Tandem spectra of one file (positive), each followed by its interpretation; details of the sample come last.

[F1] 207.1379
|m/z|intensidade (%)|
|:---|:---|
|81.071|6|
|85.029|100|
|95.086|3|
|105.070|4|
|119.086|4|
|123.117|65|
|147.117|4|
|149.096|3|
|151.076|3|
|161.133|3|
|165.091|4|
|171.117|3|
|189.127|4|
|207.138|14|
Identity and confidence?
Composition C13H19O2+; not identified further. RT 587 s.
Peak assignments: m/z 207.138 precursor; m/z 189.127 C13H17O+ loss of H2O; m/z 147.117 C11H15+ loss of C2H4O2; m/z 123.117 C9H15+ loss of C4H4O2; m/z 119.086 C9H11+ loss of C4H8O2; m/z 85.029 C4H5O2+ loss of C9H14; m/z 81.071 C6H9+ loss of C7H10O2

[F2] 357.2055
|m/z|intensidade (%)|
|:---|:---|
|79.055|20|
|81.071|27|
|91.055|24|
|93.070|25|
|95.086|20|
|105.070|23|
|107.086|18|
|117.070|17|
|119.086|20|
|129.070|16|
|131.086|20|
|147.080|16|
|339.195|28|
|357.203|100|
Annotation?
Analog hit: Gestoden | C#CC1(O)C=CC2C3CC=C4CC(=O)CCC4C3CCC21CC | [M+H]+ | delta +46.0055 | +CH2O2. So [M+H]+ of C22H28O4. The formula is firmer than the structure. RT 588 s.
Peak assignments: m/z 357.203 precursor; m/z 339.195 C22H27O3+ loss of H2O; m/z 147.080 C10H11O+; m/z 131.086 C10H11+; m/z 129.070 C10H9+; m/z 119.086 C9H11+; m/z 117.070 C9H9+; m/z 107.086 C8H11+; m/z 105.070 C8H9+; m/z 95.086 C7H11+; m/z 93.070 C7H9+; m/z 91.055 C7H7+; m/z 81.071 C6H9+; m/z 79.055 C6H7+

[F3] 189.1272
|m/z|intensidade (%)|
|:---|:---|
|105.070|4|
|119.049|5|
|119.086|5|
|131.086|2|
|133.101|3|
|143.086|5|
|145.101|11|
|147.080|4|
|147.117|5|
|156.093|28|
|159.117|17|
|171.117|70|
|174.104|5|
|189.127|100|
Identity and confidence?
Composition C13H17O+; not identified further. RT 589 s.
Peak assignments: m/z 189.127 precursor; m/z 171.117 C13H15+ loss of H2O; m/z 159.117 C12H15+ loss of CH2O; m/z 156.093 C12H12+•; m/z 147.117 C11H15+ loss of C2H2O; m/z 147.080 C10H11O+ loss of C3H6; m/z 145.101 C11H13+ loss of C2H4O; m/z 143.086 C11H11+ loss of C2H6O; m/z 133.101 C10H13+ loss of C3H4O; m/z 119.086 C9H11+ loss of C4H6O; m/z 119.049 C8H7O+ loss of C5H10; m/z 105.070 C8H9+ loss of C5H8O

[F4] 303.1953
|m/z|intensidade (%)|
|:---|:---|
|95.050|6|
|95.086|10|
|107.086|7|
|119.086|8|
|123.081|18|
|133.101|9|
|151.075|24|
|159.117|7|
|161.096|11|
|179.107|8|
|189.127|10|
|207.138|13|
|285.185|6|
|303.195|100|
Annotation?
Level 3: related to the [M+H-H2O]+ ion of FA 18:4+1O, CCC=CCC1C(=O)C=CC1CCCCCCCC(=O)O, with +CO (+27.9949 Da). That gives C19H27O3+. The formula is firmer than the structure. RT 591 s.
Peak assignments: m/z 303.195 precursor; m/z 285.185 C19H25O2+ loss of H2O; m/z 207.138 C13H19O2+ loss of C6H8O; m/z 189.127 C13H17O+ loss of C6H10O2; m/z 179.107 C11H15O2+ loss of C8H12O; m/z 161.096 C11H13O+ loss of C8H14O2; m/z 159.117 C12H15+ loss of C7H12O3; m/z 151.075 C9H11O2+ loss of C10H16O; m/z 133.101 C10H13+ loss of C9H14O3; m/z 123.081 C8H11O+ loss of C11H16O2; m/z 119.086 C9H11+ loss of C10H16O3; m/z 107.086 C8H11+ loss of C11H16O3; m/z 95.086 C7H11+; m/z 95.050 C6H7O+

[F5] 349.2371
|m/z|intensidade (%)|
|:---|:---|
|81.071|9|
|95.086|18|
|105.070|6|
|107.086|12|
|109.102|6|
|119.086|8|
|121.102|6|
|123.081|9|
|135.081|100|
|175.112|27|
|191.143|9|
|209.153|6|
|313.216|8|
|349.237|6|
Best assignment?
Likely formula C21H32O4 ([M+H]+, ion C21H33O4+). RT 591 s.
Peak assignments: m/z 349.237 precursor; m/z 313.216 C21H29O2+ loss of 2 H2O; m/z 209.153 C13H21O2+ loss of C8H12O2; m/z 191.143 C13H19O+ loss of C8H14O3; m/z 175.112 C12H15O+ loss of C9H18O3; m/z 135.081 C9H11O+; m/z 123.081 C8H11O+; m/z 121.102 C9H13+; m/z 119.086 C9H11+; m/z 109.102 C8H13+; m/z 107.086 C8H11+; m/z 105.070 C8H9+; m/z 95.086 C7H11+; m/z 81.071 C6H9+

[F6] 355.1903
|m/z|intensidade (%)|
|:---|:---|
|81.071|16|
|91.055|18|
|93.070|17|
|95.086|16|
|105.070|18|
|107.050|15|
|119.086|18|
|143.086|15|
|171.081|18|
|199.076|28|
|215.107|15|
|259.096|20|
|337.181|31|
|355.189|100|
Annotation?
Composition C22H27O4+; not identified further. RT 592 s.
Peak assignments: m/z 355.189 precursor; m/z 337.181 C22H25O3+ loss of H2O; m/z 215.107 C14H15O2+ loss of C8H12O2; m/z 199.076 C13H11O2+ loss of C9H16O2; m/z 171.081 C12H11O+ loss of C10H16O3; m/z 143.086 C11H11+; m/z 119.086 C9H11+; m/z 107.050 C7H7O+; m/z 105.070 C8H9+; m/z 95.086 C7H11+; m/z 93.070 C7H9+; m/z 91.055 C7H7+; m/z 81.071 C6H9+

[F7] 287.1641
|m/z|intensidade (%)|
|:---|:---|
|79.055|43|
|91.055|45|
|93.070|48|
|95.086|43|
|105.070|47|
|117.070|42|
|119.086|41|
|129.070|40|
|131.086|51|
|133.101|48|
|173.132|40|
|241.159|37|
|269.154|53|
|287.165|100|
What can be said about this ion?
Composition C18H23O3+; not identified further. RT 594 s.
Peak assignments: m/z 287.165 precursor; m/z 269.154 C18H21O2+ loss of H2O; m/z 241.159 C17H21O+ loss of CH2O2; m/z 173.132 C13H17+ loss of C5H6O3; m/z 133.101 C10H13+ loss of C8H10O3; m/z 131.086 C10H11+ loss of C8H12O3; m/z 129.070 C10H9+ loss of C8H14O3; m/z 119.086 C9H11+ loss of C9H12O3; m/z 117.070 C9H9+ loss of C9H14O3; m/z 105.070 C8H9+ loss of C10H14O3; m/z 95.086 C7H11+ loss of C11H12O3; m/z 93.070 C7H9+ loss of C11H14O3; m/z 91.055 C7H7+ loss of C11H16O3; m/z 79.055 C6H7+

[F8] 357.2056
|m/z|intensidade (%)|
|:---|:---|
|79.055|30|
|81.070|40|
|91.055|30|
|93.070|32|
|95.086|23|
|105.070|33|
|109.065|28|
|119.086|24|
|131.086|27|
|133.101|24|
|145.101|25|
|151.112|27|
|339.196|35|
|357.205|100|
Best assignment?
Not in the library, but it fragments like Plomestane (C#CCC12CCC(=O)C=C1CCC1C3CCC(=O)C3(C)CCC12) offset by +46.0055 = +CH2O2. Formula C22H28O4, [M+H]+. The formula is firmer than the structure. RT 594 s.
Peak assignments: m/z 357.205 precursor; m/z 339.196 C22H27O3+ loss of H2O; m/z 145.101 C11H13+; m/z 133.101 C10H13+; m/z 131.086 C10H11+; m/z 119.086 C9H11+; m/z 109.065 C7H9O+; m/z 105.070 C8H9+; m/z 95.086 C7H11+; m/z 93.070 C7H9+; m/z 91.055 C7H7+; m/z 81.070 C6H9+; m/z 79.055 C6H7+

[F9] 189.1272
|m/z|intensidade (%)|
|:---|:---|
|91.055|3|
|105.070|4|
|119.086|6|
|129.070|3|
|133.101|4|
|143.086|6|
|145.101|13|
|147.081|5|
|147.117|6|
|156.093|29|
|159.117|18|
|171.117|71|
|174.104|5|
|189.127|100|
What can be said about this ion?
Composition C13H17O+; not identified further. RT 595 s.
Peak assignments: m/z 189.127 precursor; m/z 171.117 C13H15+ loss of H2O; m/z 159.117 C12H15+ loss of CH2O; m/z 156.093 C12H12+•; m/z 147.117 C11H15+ loss of C2H2O; m/z 147.081 C10H11O+ loss of C3H6; m/z 145.101 C11H13+ loss of C2H4O; m/z 143.086 C11H11+ loss of C2H6O; m/z 133.101 C10H13+ loss of C3H4O; m/z 119.086 C9H11+ loss of C4H6O; m/z 105.070 C8H9+ loss of C5H8O

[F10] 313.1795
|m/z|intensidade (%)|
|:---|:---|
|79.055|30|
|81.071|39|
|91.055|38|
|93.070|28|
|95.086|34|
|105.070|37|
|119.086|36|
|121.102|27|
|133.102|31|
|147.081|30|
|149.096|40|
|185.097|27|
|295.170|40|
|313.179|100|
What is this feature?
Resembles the [M+H]+ spectrum of Plomestane (C#CCC12CCC(=O)C=C1CCC1C3CCC(=O)C3(C)CCC12, m/z 311.2006); the precursor differs by +O -CH2. So [M+H]+ of C20H24O3. The link is tentative. RT 597 s.
Peak assignments: m/z 313.179 precursor; m/z 295.170 C20H23O2+ loss of H2O; m/z 185.097 C13H13O+ loss of C7H12O2; m/z 149.096 C10H13O+ loss of C10H12O2; m/z 147.081 C10H11O+ loss of C10H14O2; m/z 133.102 C10H13+ loss of C10H12O3; m/z 121.102 C9H13+ loss of C11H12O3; m/z 119.086 C9H11+ loss of C11H14O3; m/z 105.070 C8H9+; m/z 95.086 C7H11+; m/z 93.070 C7H9+; m/z 91.055 C7H7+; m/z 81.071 C6H9+; m/z 79.055 C6H7+

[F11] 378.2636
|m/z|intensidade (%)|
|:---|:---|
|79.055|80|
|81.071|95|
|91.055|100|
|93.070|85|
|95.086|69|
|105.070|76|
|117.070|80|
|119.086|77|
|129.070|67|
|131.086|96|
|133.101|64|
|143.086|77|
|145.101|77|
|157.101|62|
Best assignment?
Composition C22H36NO4+; not identified further. RT 599 s.
Peak assignments: m/z 157.101 C12H13+; m/z 145.101 C11H13+; m/z 143.086 C11H11+; m/z 133.101 C10H13+; m/z 131.086 C10H11+; m/z 129.070 C10H9+; m/z 119.086 C9H11+; m/z 117.070 C9H9+; m/z 105.070 C8H9+; m/z 95.086 C7H11+; m/z 93.070 C7H9+; m/z 91.055 C7H7+; m/z 81.071 C6H9+; m/z 79.055 C6H7+

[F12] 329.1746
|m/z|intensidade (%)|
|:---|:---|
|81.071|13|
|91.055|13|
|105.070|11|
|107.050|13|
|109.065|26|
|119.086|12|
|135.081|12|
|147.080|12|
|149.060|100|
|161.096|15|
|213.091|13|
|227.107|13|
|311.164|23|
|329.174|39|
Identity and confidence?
Composition C20H25O4+; not identified further. RT 599 s.
Peak assignments: m/z 329.174 precursor; m/z 311.164 C20H23O3+ loss of H2O; m/z 227.107 C15H15O2+ loss of C5H10O2; m/z 213.091 C14H13O2+ loss of C6H12O2; m/z 161.096 C11H13O+ loss of C9H12O3; m/z 149.060 C9H9O2+ loss of C11H16O2; m/z 147.080 C10H11O+ loss of C10H14O3; m/z 135.081 C9H11O+ loss of C11H14O3; m/z 119.086 C9H11+; m/z 109.065 C7H9O+; m/z 107.050 C7H7O+; m/z 105.070 C8H9+; m/z 91.055 C7H7+; m/z 81.071 C6H9+

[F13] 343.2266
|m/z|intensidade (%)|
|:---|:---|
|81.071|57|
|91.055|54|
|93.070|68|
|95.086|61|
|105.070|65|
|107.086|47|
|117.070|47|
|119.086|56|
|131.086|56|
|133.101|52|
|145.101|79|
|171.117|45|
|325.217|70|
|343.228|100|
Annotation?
Composition C22H31O3+; not identified further. RT 601 s.
Peak assignments: m/z 343.228 precursor; m/z 325.217 C22H29O2+ loss of H2O; m/z 171.117 C13H15+ loss of C9H16O3; m/z 145.101 C11H13+ loss of C11H18O3; m/z 133.101 C10H13+; m/z 131.086 C10H11+; m/z 119.086 C9H11+; m/z 117.070 C9H9+; m/z 107.086 C8H11+; m/z 105.070 C8H9+; m/z 95.086 C7H11+; m/z 93.070 C7H9+; m/z 91.055 C7H7+; m/z 81.071 C6H9+

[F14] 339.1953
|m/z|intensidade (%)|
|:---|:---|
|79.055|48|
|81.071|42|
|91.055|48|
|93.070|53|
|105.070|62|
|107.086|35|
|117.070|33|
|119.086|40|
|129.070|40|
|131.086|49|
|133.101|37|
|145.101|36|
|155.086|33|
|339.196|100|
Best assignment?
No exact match. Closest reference: Gestoden, C#CC1(O)C=CC2C3CC=C4CC(=O)CCC4C3CCC21CC ([M+H]+ 311.2006), shifted by +27.9949 (+CO). So [M+H]+ of C22H26O3. The formula is firmer than the structure. RT 602 s.
Peak assignments: m/z 339.196 precursor; m/z 155.086 C12H11+ loss of C10H16O3; m/z 145.101 C11H13+ loss of C11H14O3; m/z 133.101 C10H13+; m/z 131.086 C10H11+; m/z 129.070 C10H9+; m/z 119.086 C9H11+; m/z 117.070 C9H9+; m/z 107.086 C8H11+; m/z 105.070 C8H9+; m/z 93.070 C7H9+; m/z 91.055 C7H7+; m/z 81.071 C6H9+; m/z 79.055 C6H7+

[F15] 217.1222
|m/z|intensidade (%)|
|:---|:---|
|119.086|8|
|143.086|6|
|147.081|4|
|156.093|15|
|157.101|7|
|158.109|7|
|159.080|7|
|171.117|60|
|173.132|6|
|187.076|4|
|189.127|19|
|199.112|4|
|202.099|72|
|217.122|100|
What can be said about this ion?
Composition C14H17O2+; not identified further. RT 602 s.
Peak assignments: m/z 217.122 precursor; m/z 202.099 C13H14O2+•; m/z 199.112 C14H15O+ loss of H2O; m/z 189.127 C13H17O+ loss of CO; m/z 187.076 C12H11O2+ loss of C2H6; m/z 173.132 C13H17+ loss of CO2; m/z 171.117 C13H15+ loss of CH2O2; m/z 159.080 C11H11O+ loss of C3H6O; m/z 157.101 C12H13+ loss of C2H4O2; m/z 156.093 C12H12+•; m/z 147.081 C10H11O+ loss of C4H6O; m/z 143.086 C11H11+ loss of C3H6O2; m/z 119.086 C9H11+ loss of C5H6O2

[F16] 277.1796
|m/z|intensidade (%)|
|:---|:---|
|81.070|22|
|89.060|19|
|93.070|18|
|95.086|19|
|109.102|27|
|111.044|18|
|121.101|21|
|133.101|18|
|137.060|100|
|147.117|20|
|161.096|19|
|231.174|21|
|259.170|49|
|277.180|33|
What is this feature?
Composition C17H25O3+; not identified further. RT 603 s.
Peak assignments: m/z 277.180 precursor; m/z 259.170 C17H23O2+ loss of H2O; m/z 231.174 C16H23O+ loss of CH2O2; m/z 161.096 C11H13O+ loss of C6H12O2; m/z 147.117 C11H15+ loss of C6H10O3; m/z 137.060 C8H9O2+ loss of C9H16O; m/z 133.101 C10H13+ loss of C7H12O3; m/z 121.101 C9H13+ loss of C8H12O3; m/z 111.044 C6H7O2+ loss of C11H18O; m/z 109.102 C8H13+ loss of C9H12O3; m/z 95.086 C7H11+ loss of C10H14O3; m/z 93.070 C7H9+ loss of C10H16O3; m/z 81.070 C6H9+ loss of C11H16O3

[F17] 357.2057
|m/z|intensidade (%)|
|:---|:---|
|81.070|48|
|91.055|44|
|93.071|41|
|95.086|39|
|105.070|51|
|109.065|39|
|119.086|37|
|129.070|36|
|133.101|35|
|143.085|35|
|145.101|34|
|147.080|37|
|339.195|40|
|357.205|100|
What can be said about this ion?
Composition C22H29O4+; not identified further. RT 604 s.
Peak assignments: m/z 357.205 precursor; m/z 339.195 C22H27O3+ loss of H2O; m/z 147.080 C10H11O+; m/z 145.101 C11H13+; m/z 143.085 C11H11+; m/z 133.101 C10H13+; m/z 129.070 C10H9+; m/z 119.086 C9H11+; m/z 109.065 C7H9O+; m/z 105.070 C8H9+; m/z 95.086 C7H11+; m/z 93.071 C7H9+; m/z 91.055 C7H7+; m/z 81.070 C6H9+

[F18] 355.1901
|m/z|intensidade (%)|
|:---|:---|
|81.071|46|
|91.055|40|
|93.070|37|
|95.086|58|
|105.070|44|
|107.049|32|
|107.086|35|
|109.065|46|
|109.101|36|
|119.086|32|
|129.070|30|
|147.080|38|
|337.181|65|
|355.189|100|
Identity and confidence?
Composition C22H27O4+; not identified further. RT 604 s.
Peak assignments: m/z 355.189 precursor; m/z 337.181 C22H25O3+ loss of H2O; m/z 147.080 C10H11O+; m/z 129.070 C10H9+; m/z 119.086 C9H11+; m/z 109.101 C8H13+; m/z 109.065 C7H9O+; m/z 107.086 C8H11+; m/z 107.049 C7H7O+; m/z 105.070 C8H9+; m/z 95.086 C7H11+; m/z 93.070 C7H9+; m/z 91.055 C7H7+; m/z 81.071 C6H9+

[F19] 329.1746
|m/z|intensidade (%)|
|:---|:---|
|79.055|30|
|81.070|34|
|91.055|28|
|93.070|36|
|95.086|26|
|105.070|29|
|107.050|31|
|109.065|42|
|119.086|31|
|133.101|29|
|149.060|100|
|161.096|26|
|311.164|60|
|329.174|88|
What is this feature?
Composition C20H25O4+; not identified further. RT 605 s.
Peak assignments: m/z 329.174 precursor; m/z 311.164 C20H23O3+ loss of H2O; m/z 161.096 C11H13O+ loss of C9H12O3; m/z 149.060 C9H9O2+ loss of C11H16O2; m/z 133.101 C10H13+ loss of C10H12O4; m/z 119.086 C9H11+; m/z 109.065 C7H9O+; m/z 107.050 C7H7O+; m/z 105.070 C8H9+; m/z 95.086 C7H11+; m/z 93.070 C7H9+; m/z 91.055 C7H7+; m/z 81.070 C6H9+; m/z 79.055 C6H7+

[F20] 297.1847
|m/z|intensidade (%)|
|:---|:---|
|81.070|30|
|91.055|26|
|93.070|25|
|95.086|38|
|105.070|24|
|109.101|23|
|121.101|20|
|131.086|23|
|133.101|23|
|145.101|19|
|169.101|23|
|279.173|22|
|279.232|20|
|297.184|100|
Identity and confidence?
Composition C20H25O2+; not identified further. RT 606 s.
Peak assignments: m/z 297.184 precursor; m/z 169.101 C13H13+ loss of C7H12O2; m/z 145.101 C11H13+ loss of C9H12O2; m/z 133.101 C10H13+ loss of C10H12O2; m/z 131.086 C10H11+ loss of C10H14O2; m/z 121.101 C9H13+ loss of C11H12O2; m/z 109.101 C8H13+ loss of C12H12O2; m/z 105.070 C8H9+ loss of C12H16O2; m/z 95.086 C7H11+; m/z 93.070 C7H9+; m/z 91.055 C7H7+; m/z 81.070 C6H9+

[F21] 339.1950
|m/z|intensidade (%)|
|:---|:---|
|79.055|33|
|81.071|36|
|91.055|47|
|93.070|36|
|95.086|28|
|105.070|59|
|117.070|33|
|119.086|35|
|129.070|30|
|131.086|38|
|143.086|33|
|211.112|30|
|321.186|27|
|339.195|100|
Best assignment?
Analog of Gestoden (C#CC1(O)C=CC2C3CC=C4CC(=O)CCC4C3CCC21CC); mass difference +27.9949, +CO. That gives C22H26O3 ([M+H]+). The scaffold is a hypothesis. Co-elutes with F17, which gives this ion as a fragment: possibly formed in the source. RT 608 s.
Peak assignments: m/z 339.195 precursor; m/z 321.186 C22H25O2+ loss of H2O; m/z 211.112 C15H15O+ loss of C7H12O2; m/z 143.086 C11H11+ loss of C11H16O3; m/z 131.086 C10H11+; m/z 129.070 C10H9+; m/z 119.086 C9H11+; m/z 117.070 C9H9+; m/z 105.070 C8H9+; m/z 95.086 C7H11+; m/z 93.070 C7H9+; m/z 91.055 C7H7+; m/z 81.071 C6H9+; m/z 79.055 C6H7+

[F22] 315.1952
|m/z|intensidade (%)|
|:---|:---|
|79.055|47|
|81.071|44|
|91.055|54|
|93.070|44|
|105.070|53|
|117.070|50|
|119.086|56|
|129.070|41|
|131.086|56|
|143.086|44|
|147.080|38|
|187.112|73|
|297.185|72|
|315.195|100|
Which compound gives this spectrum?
Composition C20H27O3+; not identified further. RT 609 s.
Peak assignments: m/z 315.195 precursor; m/z 297.185 C20H25O2+ loss of H2O; m/z 187.112 C13H15O+ loss of C7H12O2; m/z 147.080 C10H11O+ loss of C10H16O2; m/z 143.086 C11H11+ loss of C9H16O3; m/z 131.086 C10H11+ loss of C10H16O3; m/z 129.070 C10H9+ loss of C10H18O3; m/z 119.086 C9H11+ loss of C11H16O3; m/z 117.070 C9H9+ loss of C11H18O3; m/z 105.070 C8H9+; m/z 93.070 C7H9+; m/z 91.055 C7H7+; m/z 81.071 C6H9+; m/z 79.055 C6H7+

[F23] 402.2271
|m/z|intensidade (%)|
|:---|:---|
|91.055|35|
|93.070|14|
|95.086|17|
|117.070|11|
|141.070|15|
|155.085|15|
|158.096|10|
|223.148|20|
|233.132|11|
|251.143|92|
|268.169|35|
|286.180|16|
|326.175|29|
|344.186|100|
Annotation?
Composition C23H32NO5+; not identified further. RT 609 s.
Peak assignments: m/z 344.186 C20H26NO4+ loss of C3H6O; m/z 326.175 C20H24NO3+ loss of C3H8O2; m/z 286.180 C18H24NO2+ loss of C5H8O3; m/z 268.169 C18H22NO+ loss of C5H10O4; m/z 251.143 C18H19O+ loss of C5H13NO4; m/z 223.148 C17H19+ loss of C6H13NO5; m/z 158.096 C11H12N+; m/z 155.085 C12H11+; m/z 141.070 C11H9+; m/z 117.070 C9H9+; m/z 95.086 C7H11+; m/z 93.070 C7H9+; m/z 91.055 C7H7+

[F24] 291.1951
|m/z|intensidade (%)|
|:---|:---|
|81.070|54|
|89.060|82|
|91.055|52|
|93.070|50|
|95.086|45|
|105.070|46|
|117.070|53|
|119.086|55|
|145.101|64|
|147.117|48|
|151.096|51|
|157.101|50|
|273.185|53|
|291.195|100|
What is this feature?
Composition C18H27O3+; not identified further. RT 610 s.
Peak assignments: m/z 291.195 precursor; m/z 273.185 C18H25O2+ loss of H2O; m/z 157.101 C12H13+ loss of C6H14O3; m/z 147.117 C11H15+ loss of C7H12O3; m/z 145.101 C11H13+ loss of C7H14O3; m/z 119.086 C9H11+ loss of C9H16O3; m/z 117.070 C9H9+ loss of C9H18O3; m/z 105.070 C8H9+ loss of C10H18O3; m/z 95.086 C7H11+ loss of C11H16O3; m/z 93.070 C7H9+ loss of C11H18O3; m/z 91.055 C7H7+; m/z 81.070 C6H9+

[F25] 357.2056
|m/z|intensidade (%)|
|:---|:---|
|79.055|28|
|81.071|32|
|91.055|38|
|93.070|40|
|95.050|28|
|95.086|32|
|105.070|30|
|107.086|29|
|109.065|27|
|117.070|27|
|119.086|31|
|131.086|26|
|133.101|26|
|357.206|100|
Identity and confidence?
Composition C22H29O4+; not identified further. RT 610 s.
Peak assignments: m/z 357.206 precursor; m/z 133.101 C10H13+; m/z 131.086 C10H11+; m/z 119.086 C9H11+; m/z 117.070 C9H9+; m/z 109.065 C7H9O+; m/z 107.086 C8H11+; m/z 105.070 C8H9+; m/z 95.086 C7H11+; m/z 95.050 C6H7O+; m/z 93.070 C7H9+; m/z 91.055 C7H7+; m/z 81.071 C6H9+; m/z 79.055 C6H7+

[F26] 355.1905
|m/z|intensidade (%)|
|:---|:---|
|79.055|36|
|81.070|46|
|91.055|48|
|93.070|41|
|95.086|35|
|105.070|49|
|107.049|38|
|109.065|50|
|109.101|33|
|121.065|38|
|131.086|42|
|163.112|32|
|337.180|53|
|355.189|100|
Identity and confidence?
Composition C22H27O4+; not identified further. RT 611 s.
Peak assignments: m/z 355.189 precursor; m/z 337.180 C22H25O3+ loss of H2O; m/z 163.112 C11H15O+ loss of C11H12O3; m/z 131.086 C10H11+; m/z 121.065 C8H9O+; m/z 109.101 C8H13+; m/z 109.065 C7H9O+; m/z 107.049 C7H7O+; m/z 105.070 C8H9+; m/z 95.086 C7H11+; m/z 93.070 C7H9+; m/z 91.055 C7H7+; m/z 81.070 C6H9+; m/z 79.055 C6H7+

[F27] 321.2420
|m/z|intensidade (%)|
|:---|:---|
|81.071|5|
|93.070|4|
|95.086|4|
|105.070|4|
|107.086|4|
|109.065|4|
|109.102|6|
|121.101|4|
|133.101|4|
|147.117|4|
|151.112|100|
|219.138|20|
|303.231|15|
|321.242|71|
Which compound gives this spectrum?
Likely formula C20H32O3 ([M+H]+, ion C20H33O3+). RT 613 s.
Structure candidates for C20H32O3 [M+H]+, most likely first: 11-(3,4-dimethyl-5-propylfuran-2-yl)undec-10-enoic acid, CCCc1oc(C=CCCCCCCCCC(=O)O)c(C)c1C 0.26; 6-Oxocativic acid, CC1=CC(=O)C2C(C)(C)CCCC2(C)C1CCC(C)CC(=O)O 0.16; other 0.58
Peak assignments: m/z 321.242 precursor; m/z 219.138 C14H19O2+ loss of C6H14O; m/z 151.112 C10H15O+ loss of C10H18O2; m/z 109.102 C8H13+; m/z 107.086 C8H11+; m/z 95.086 C7H11+; m/z 81.071 C6H9+

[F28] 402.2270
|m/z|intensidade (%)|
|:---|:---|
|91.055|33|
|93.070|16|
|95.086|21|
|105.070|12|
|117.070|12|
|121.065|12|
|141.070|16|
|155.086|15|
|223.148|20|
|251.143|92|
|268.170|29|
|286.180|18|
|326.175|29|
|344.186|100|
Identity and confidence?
Composition C23H32NO5+; not identified further. RT 615 s.
Peak assignments: m/z 344.186 C20H26NO4+ loss of C3H6O; m/z 326.175 C20H24NO3+ loss of C3H8O2; m/z 286.180 C18H24NO2+ loss of C5H8O3; m/z 268.170 C18H22NO+ loss of C5H10O4; m/z 251.143 C18H19O+ loss of C5H13NO4; m/z 223.148 C17H19+ loss of C6H13NO5; m/z 155.086 C12H11+; m/z 141.070 C11H9+; m/z 121.065 C8H9O+; m/z 117.070 C9H9+; m/z 105.070 C8H9+; m/z 95.086 C7H11+; m/z 93.070 C7H9+; m/z 91.055 C7H7+

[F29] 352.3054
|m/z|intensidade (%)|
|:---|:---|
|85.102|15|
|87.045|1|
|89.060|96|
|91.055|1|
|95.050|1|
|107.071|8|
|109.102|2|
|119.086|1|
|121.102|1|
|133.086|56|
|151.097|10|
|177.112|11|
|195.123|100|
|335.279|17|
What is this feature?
Likely formula C18H38O5 ([M+NH4]+, ion C18H42NO5+). RT 615 s.
Structure candidates for C18H38O5 [M+NH4]+, most likely first: 2-[2-[2-(2-decoxyethoxy)ethoxy]ethoxy]ethanol, CCCCCCCCCCOCCOCCOCCOCCO 0.37; 2-[2-[2-[2-(8-methylnonoxy)ethoxy]ethoxy]ethoxy]ethanol, CC(C)CCCCCCCOCCOCCOCCOCCO 0.05; other 0.58
Peak assignments: m/z 335.279 C18H39O5+ loss of NH3; m/z 195.123 C8H19O5+ loss of C10H23N; m/z 151.097 C6H15O4+; m/z 107.071 C4H11O3+; m/z 85.102 C6H13+

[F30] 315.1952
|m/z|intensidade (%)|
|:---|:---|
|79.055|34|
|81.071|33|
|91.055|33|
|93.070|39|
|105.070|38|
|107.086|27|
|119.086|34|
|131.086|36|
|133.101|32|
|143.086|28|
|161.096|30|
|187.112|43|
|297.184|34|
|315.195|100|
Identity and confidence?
Composition C20H27O3+; not identified further. RT 615 s.
Peak assignments: m/z 315.195 precursor; m/z 297.184 C20H25O2+ loss of H2O; m/z 187.112 C13H15O+ loss of C7H12O2; m/z 161.096 C11H13O+ loss of C9H14O2; m/z 143.086 C11H11+ loss of C9H16O3; m/z 133.101 C10H13+ loss of C10H14O3; m/z 131.086 C10H11+ loss of C10H16O3; m/z 119.086 C9H11+ loss of C11H16O3; m/z 107.086 C8H11+; m/z 105.070 C8H9+; m/z 93.070 C7H9+; m/z 91.055 C7H7+; m/z 81.071 C6H9+; m/z 79.055 C6H7+

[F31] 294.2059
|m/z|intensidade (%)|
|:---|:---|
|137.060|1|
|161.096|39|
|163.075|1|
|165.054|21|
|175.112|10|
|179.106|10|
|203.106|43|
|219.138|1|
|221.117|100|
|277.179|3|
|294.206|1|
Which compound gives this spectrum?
Composition C17H28NO3+; not identified further. RT 616 s.
Peak assignments: m/z 294.206 precursor; m/z 221.117 C13H17O3+ loss of C4H11N; m/z 179.106 C11H15O2+ loss of C6H13NO; m/z 175.112 C12H15O+ loss of C5H13NO2; m/z 165.054 C9H9O3+ loss of C8H19N; m/z 161.096 C11H13O+ loss of C6H15NO2

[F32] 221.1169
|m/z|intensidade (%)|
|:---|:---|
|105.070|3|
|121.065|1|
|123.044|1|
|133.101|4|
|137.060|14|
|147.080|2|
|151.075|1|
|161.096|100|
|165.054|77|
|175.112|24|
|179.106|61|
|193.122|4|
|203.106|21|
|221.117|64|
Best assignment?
Composition C13H17O3+; not identified further. RT 616 s.
Peak assignments: m/z 221.117 precursor; m/z 203.106 C13H15O2+ loss of H2O; m/z 179.106 C11H15O2+ loss of C2H2O; m/z 175.112 C12H15O+ loss of CH2O2; m/z 165.054 C9H9O3+ loss of C4H8; m/z 161.096 C11H13O+ loss of C2H4O2; m/z 137.060 C8H9O2+ loss of C5H8O

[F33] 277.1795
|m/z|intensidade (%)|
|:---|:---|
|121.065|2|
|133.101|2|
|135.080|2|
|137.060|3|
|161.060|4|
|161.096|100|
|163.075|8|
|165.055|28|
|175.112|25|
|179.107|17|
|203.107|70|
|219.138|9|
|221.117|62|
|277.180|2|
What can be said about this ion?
Composition C17H25O3+; not identified further. RT 618 s.
Peak assignments: m/z 277.180 precursor; m/z 221.117 C13H17O3+ loss of C4H8; m/z 219.138 C14H19O2+ loss of C3H6O; m/z 203.107 C13H15O2+ loss of C4H10O; m/z 179.107 C11H15O2+ loss of C6H10O; m/z 175.112 C12H15O+ loss of C5H10O2; m/z 165.055 C9H9O3+ loss of C8H16; m/z 163.075 C10H11O2+ loss of C7H14O; m/z 161.096 C11H13O+ loss of C6H12O2

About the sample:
Source given for the study: environmental samples
Instrument: Q Exactive
Material: seawater dissolved organic matter
Extract: PPL solid-phase extraction
Method: positive mode
Project: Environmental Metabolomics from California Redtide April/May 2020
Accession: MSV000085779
